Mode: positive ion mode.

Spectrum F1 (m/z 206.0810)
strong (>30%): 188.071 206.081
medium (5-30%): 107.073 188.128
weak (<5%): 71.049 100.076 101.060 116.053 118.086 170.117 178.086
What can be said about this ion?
Likely formula C11H11NO3 ([M+H]+, ion C11H12NO3+). (p = 0.82). Retention time: 2.7 min.
Fragment ions: 71.049: C4H7O+ | 101.060: C5H9O2+ | 107.073: C7H9N+• | 178.086: C10H12NO2+ (loss of CO) | 188.071: C11H10NO2+ (loss of H2O) | 206.081: C11H12NO3+ (precursor)

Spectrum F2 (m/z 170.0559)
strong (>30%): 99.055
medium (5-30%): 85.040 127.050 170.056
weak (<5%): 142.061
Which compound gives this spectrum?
Composition C6H8N3O3+; not identified further. (p = 0.99). Retention time: 2.8 min.
Fragment ions: 85.040: C3H5N2O+ (loss of C3H3NO2) | 99.055: C4H7N2O+ (loss of C2HNO2) | 127.050: C5H7N2O2+ (loss of HNCO) | 142.061: C5H8N3O2+ (loss of CO) | 170.056: C6H8N3O3+ (precursor)

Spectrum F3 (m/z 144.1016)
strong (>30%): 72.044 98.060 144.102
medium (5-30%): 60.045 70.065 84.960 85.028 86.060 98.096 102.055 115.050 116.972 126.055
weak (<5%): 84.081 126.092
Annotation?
Composition C7H14NO2+; not identified further. (p = 0.99). Retention time: 2.9 min.
Fragment ions: 60.045: C2H6NO+ (loss of C5H8O) | 70.065: C4H8N+ (loss of C3H6O2) | 72.044: C3H6NO+ (loss of C4H8O) | 84.081: C5H10N+ (loss of C2H4O2) | 85.028: C4H5O2+ (loss of C3H9N) | 86.060: C4H8NO+ (loss of C3H6O) | 98.060: C5H8NO+ (loss of C2H6O) | 98.096: C6H12N+ (loss of CH2O2) | 102.055: C4H8NO2+ (loss of C3H6) | 126.092: C7H12NO+ (loss of H2O) | 144.102: C7H14NO2+ (precursor)

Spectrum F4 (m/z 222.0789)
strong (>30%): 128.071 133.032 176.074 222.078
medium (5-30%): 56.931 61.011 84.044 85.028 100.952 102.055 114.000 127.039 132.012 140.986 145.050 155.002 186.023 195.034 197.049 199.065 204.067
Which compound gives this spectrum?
Likely formula C8H15NO4S ([M+H]+, ion C8H16NO4S+). Class: Carboxylic acids and derivatives. (p = 0.95). Retention time: 2.9 min.
Fragment ions: 61.011: C2H5S+ | 84.044: C4H6NO+ | 85.028: C4H5O2+ | 102.055: C4H8NO2+ | 114.000: C4H4NOS+ | 127.039: C6H7O3+ (loss of C2H9NOS) | 128.071: C6H10NO2+ (loss of C2H6O2S) | 132.012: C4H6NO2S+ (loss of C4H10O2) | 133.032: C5H9O2S+ (loss of C3H7NO2) | 145.050: C6H9O4+ (loss of C2H7NS) | 176.074: C7H14NO2S+ (loss of CH2O2) | 222.078: C8H16NO4S+ (precursor)

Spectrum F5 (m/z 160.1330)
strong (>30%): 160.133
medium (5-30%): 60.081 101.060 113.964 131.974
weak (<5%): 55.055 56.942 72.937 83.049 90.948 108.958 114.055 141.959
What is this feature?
Composition C8H18NO2+; not identified further. (p = 1.00). Retention time: 2.8 min.
Fragment ions: 55.055: C4H7+ | 60.081: C3H10N+ | 83.049: C5H7O+ (loss of C3H11NO) | 101.060: C5H9O2+ (loss of C3H9N) | 160.133: C8H18NO2+ (precursor)

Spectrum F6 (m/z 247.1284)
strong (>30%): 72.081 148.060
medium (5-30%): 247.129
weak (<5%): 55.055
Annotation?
Putatively Val-Glu (C10H18N2O5, [M+H]+): CC(C)C(N)C(=O)NC(CCC(=O)O)C(=O)O. Class: Organic acids and derivatives / Carboxylic acids and derivatives. Retention time: 2.8 min.
Fragment ions: 55.055: C4H7+ | 72.081: C4H10N+ valine immonium | 148.060: C5H10NO4+ (loss of C5H9NO) | 247.129: C10H19N2O5+ (precursor)

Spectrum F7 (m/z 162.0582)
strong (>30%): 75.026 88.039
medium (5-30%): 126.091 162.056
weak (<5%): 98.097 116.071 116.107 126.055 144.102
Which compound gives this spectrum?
Composition C6H12NO2S+; not identified further. (p = 0.99). Retention time: 2.8 min.
Fragment ions: 75.026: C3H7S+ (loss of C3H5NO2) | 88.039: C3H6NO2+ (loss of C3H6S) | 98.097: C6H12N+ (loss of O2S) | 116.071: C5H10NO2+ (loss of CH2S) | 126.055: C6H8NO2+ (loss of H4S) | 162.056: C6H12NO2S+ (precursor)

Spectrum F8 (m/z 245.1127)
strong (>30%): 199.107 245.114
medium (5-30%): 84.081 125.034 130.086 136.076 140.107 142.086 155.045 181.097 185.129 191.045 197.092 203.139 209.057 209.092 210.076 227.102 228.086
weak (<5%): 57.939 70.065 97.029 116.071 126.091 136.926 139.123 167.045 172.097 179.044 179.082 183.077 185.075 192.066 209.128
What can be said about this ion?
Composition C10H17N2O5+; not identified further. (p = 0.96). Retention time: 2.7 min.
Fragment ions: 70.065: C4H8N+ | 84.081: C5H10N+ | 97.029: C5H5O2+ | 116.071: C5H10NO2+ | 125.034: C5H5N2O2+ | 126.091: C7H12NO+ | 130.086: C6H12NO2+ | 136.076: C8H10NO+ | 139.123: C8H15N2+ | 140.107: C8H14NO+ | 142.086: C7H12NO2+ | 155.045: C6H7N2O3+ (loss of C4H10O2) | 167.045: C7H7N2O3+ (loss of C3H10O2) | 172.097: C8H14NO3+ (loss of C2H3NO2) | 179.082: C9H11N2O2+ (loss of CH6O3) | 181.097: C9H13N2O2+ (loss of CH2O2 + H2O) | 183.077: C8H11N2O3+ (loss of C2H6O2) | 192.066: C10H10NO3+ (loss of 2 H2O + NH3) | 197.092: C9H13N2O3+ (loss of CH4O2) | 199.107: C9H15N2O3+ (loss of CH2O2) | 209.092: C10H13N2O3+ (loss of 2 H2O) | 210.076: C10H12NO4+ (loss of H2O + NH3) | 227.102: C10H15N2O4+ (loss of H2O) | 228.086: C10H14NO5+ (loss of NH3) | 245.114: C10H17N2O5+ (precursor)

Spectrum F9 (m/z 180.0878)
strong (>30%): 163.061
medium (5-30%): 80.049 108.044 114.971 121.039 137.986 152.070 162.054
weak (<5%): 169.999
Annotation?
Likely formula C7H9N5O ([M+H]+, ion C7H10N5O+). (p = 0.79). Retention time: 2.8 min.
Candidates for C7H9N5O [M+H]+, with the chance of each: 7-deaza-7-aminomethyl-guanine, NCc1c[nH]c2[nH]c(N)nc(=O)c12, p=40% | not listed, p=60%
Fragment ions: 80.049: C5H6N+ | 121.039: C6H5N2O+ (loss of CH5N3) | 152.070: C6H8N4O+• | 163.061: C7H7N4O+ (loss of NH3)

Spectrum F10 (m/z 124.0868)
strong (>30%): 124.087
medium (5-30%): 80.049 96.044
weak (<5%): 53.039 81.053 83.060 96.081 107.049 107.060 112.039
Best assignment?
Composition C6H10N3+; not identified further. (p = 1.00). Retention time: 2.8 min.
Fragment ions: 53.039: C4H5+ (loss of C2H5N3) | 80.049: C5H6N+ (loss of CH4N2) | 83.060: C4H7N2+ (loss of C2H3N) | 107.060: C6H7N2+ (loss of NH3) | 124.087: C6H10N3+ (precursor)

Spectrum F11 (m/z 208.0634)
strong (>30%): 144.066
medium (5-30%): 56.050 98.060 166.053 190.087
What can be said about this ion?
Likely formula C7H13NO4S ([M+H]+, ion C7H14NO4S+). Class: Carboxylic acids and derivatives. (p = 0.98). Retention time: 2.9 min.
Candidates for C7H13NO4S [M+H]+, with the chance of each: N-Acetylmethionine sulfoxide, CC(=O)NC(CCS(C)=O)C(=O)O, p=23% | not listed, p=77%
Fragment ions: 56.050: C3H6N+ | 98.060: C5H8NO+ | 144.066: C6H10NO3+ (loss of CH4OS) | 166.053: C5H12NO3S+ (loss of C2H2O)

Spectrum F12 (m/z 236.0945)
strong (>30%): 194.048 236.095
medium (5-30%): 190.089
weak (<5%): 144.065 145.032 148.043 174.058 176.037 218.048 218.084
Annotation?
Best ion formula, uncertain: C9H18NO4S+. Another ion of the same compound would help confirm this. (p = 0.56). Retention time: 2.9 min.
Fragment ions: 144.065: C6H10NO3+ (loss of C3H8OS) | 145.032: C6H9O2S+ (loss of C3H9NO2) | 148.043: C5H10NO2S+ (loss of C4H8O2) | 174.058: C7H12NO2S+ (loss of C2H6O2) | 176.037: C6H10NO3S+ (loss of C3H8O) | 190.089: C8H16NO2S+ (loss of CH2O2) | 194.048: C6H12NO4S+ (loss of C3H6) | 218.084: C9H16NO3S+ (loss of H2O) | 236.095: C9H18NO4S+ (precursor)

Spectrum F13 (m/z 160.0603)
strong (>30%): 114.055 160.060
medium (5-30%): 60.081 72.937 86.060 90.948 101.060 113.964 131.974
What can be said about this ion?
Composition C6H10NO4+; not identified further. (p = 0.99). Retention time: 2.8 min.
Candidates for C6H9NO4 [M+H]+, with the chance of each: 5-hydroxy-6-oxopiperidine-2-carboxylic acid, O=C1NC(C(=O)O)CCC1O, p=17% | 2-iminohexanedioic acid, N=C(CCCC(=O)O)C(=O)O, p=17% | O=C(O)C1CCC(C(=O)O)N1, p=15% | not listed, p=51%
Fragment ions: 60.081: C3H10N+ (loss of C3O4) | 86.060: C4H8NO+ (loss of C2H2O3) | 101.060: C5H9O2+ (loss of CHNO2) | 114.055: C5H8NO2+ (loss of CH2O2) | 160.060: C6H10NO4+ (precursor)

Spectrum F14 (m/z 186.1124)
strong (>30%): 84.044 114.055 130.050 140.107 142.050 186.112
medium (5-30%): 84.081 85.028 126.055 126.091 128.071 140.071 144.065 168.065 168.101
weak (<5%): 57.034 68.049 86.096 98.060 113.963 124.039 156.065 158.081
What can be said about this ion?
Composition C9H16NO3+; not identified further. (p = 0.99). Retention time: 2.9 min.
Fragment ions: 57.034: C3H5O+ | 68.049: C4H6N+ | 84.044: C4H6NO+ | 84.081: C5H10N+ | 85.028: C4H5O2+ | 86.096: C5H12N+ | 98.060: C5H8NO+ (loss of C4H8O2) | 114.055: C5H8NO2+ (loss of C4H8O) | 124.039: C6H6NO2+ (loss of C3H10O) | 126.055: C6H8NO2+ (loss of C3H8O) | 126.091: C7H12NO+ (loss of C2H4O2) | 128.071: C6H10NO2+ (loss of C3H6O) | 130.050: C5H8NO3+ (loss of C4H8) | 140.071: C7H10NO2+ (loss of C2H6O) | 140.107: C8H14NO+ (loss of CH2O2) | 142.050: C6H8NO3+ (loss of C3H8) | 144.065: C6H10NO3+ (loss of C3H6) | 156.065: C7H10NO3+ (loss of C2H6) | 158.081: C7H12NO3+ (loss of C2H4) | 168.101: C9H14NO2+ (loss of H2O) | 186.112: C9H16NO3+ (precursor)

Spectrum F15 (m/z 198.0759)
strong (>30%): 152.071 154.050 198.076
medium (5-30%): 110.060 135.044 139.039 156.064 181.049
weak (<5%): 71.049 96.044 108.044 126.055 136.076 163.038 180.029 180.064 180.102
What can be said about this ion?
Likely formula C9H11NO4 ([M+H]+, ion C9H12NO4+). Class: Carboxylic acids and derivatives. (p = 0.94). Retention time: 2.8 min.
Candidates for C9H11NO4 [M+H]+, with the chance of each: dopa, NC(Cc1ccc(O)c(O)c1)C(=O)O, p=44% | not listed, p=56%
Fragment ions: 71.049: C4H7O+ | 96.044: C5H6NO+ | 108.044: C6H6NO+ (loss of C3H6O3) | 110.060: C6H8NO+ (loss of C3H4O3) | 126.055: C6H8NO2+ (loss of C3H4O2) | 135.044: C8H7O2+ (loss of CH5NO2) | 136.076: C8H10NO+ (loss of CH2O3) | 139.039: C7H7O3+ (loss of C2H5NO) | 152.071: C8H10NO2+ (loss of CH2O2) | 154.050: C7H8NO3+ (loss of C2H4O) | 163.038: C9H7O3+ (loss of H2O + NH3) | 181.049: C9H9O4+ (loss of NH3) | 198.076: C9H12NO4+ (precursor)

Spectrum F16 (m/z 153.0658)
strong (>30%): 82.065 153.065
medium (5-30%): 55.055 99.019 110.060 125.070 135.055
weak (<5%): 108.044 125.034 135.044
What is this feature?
Likely formula C7H8N2O2 ([M+H]+, ion C7H9N2O2+). (p = 0.87). Retention time: 2.8 min.
Candidates for C7H8N2O2 [M+H]+, with the chance of each: 8,8a-dihydro-5H-imidazo[1,5-a]pyridine-1,3-dione, O=C1NC(=O)N2CC=CCC12, p=20% | 5-[(E)-but-2-enylidene]imidazolidine-2,4-dione, CC=CC=C1NC(=O)NC1=O, p=4% | not listed, p=76%
Fragment ions: 55.055: C4H7+ (loss of C3H2N2O2) | 82.065: C5H8N+ (loss of C2HNO2) | 99.019: C3H3N2O2+ (loss of C4H6) | 108.044: C6H6NO+ (loss of CH3NO) | 110.060: C6H8NO+ (loss of HNCO) | 125.034: C5H5N2O2+ (loss of C2H4) | 125.070: C6H9N2O+ (loss of CO) | 135.055: C7H7N2O+ (loss of H2O) | 153.065: C7H9N2O2+ (precursor)

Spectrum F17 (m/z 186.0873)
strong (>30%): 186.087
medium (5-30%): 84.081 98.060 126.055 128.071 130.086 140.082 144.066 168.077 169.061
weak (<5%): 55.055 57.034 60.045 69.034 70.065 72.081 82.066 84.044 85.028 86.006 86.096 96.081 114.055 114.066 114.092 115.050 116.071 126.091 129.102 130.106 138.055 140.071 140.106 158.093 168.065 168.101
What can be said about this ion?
Composition C7H12N3O3+; not identified further. (p = 0.97). Retention time: 2.7 min.
Fragment ions: 55.055: C4H7+ | 57.034: C3H5O+ | 60.045: C2H6NO+ | 69.034: C4H5O+ | 70.065: C4H8N+ | 72.081: C4H10N+ | 82.066: C5H8N+ | 84.044: C4H6NO+ | 84.081: C5H10N+ | 85.028: C4H5O2+ | 86.096: C5H12N+ (loss of C2N2O3) | 96.081: C6H10N+ (loss of CH2N2O3) | 98.060: C5H8NO+ (loss of C2H4N2O2) | 114.055: C5H8NO2+ (loss of C2H4N2O) | 114.066: C4H8N3O+ (loss of C3H4O2) | 114.092: C6H12NO+ (loss of CN2O2) | 115.050: C4H7N2O2+ (loss of C3H5NO) | 116.071: C5H10NO2+ (loss of C2H2N2O) | 126.055: C6H8NO2+ (loss of CH4N2O) | 128.071: C6H10NO2+ (loss of CH2N2O) | 130.086: C6H12NO2+ (loss of CN2O) | 140.082: C6H10N3O+ (loss of CH2O2) | 144.066: C6H10NO3+ (loss of CH2N2) | 158.093: C6H12N3O2+ (loss of CO) | 168.077: C7H10N3O2+ (loss of H2O) | 169.061: C7H9N2O3+ (loss of NH3) | 186.087: C7H12N3O3+ (precursor)

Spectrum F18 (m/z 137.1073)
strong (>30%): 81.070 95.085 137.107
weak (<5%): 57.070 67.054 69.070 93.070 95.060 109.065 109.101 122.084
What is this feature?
Composition C8H13N2+; not identified further. (p = 0.99). Retention time: 2.8 min.
Fragment ions: 57.070: C4H9+ (loss of C4H4N2) | 67.054: C5H7+ (loss of C3H6N2) | 69.070: C5H9+ (loss of C3H4N2) | 81.070: C6H9+ (loss of C2H4N2) | 93.070: C7H9+ (loss of CH4N2) | 95.060: C5H7N2+ (loss of C3H6) | 95.085: C7H11+ (loss of CH2N2) | 137.107: C8H13N2+ (precursor)

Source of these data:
Organism or sample type: Homo sapiens
Treatment: omnivore diet
Method: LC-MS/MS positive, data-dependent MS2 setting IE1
Extract: lyophilized
Material: stool
Dataset: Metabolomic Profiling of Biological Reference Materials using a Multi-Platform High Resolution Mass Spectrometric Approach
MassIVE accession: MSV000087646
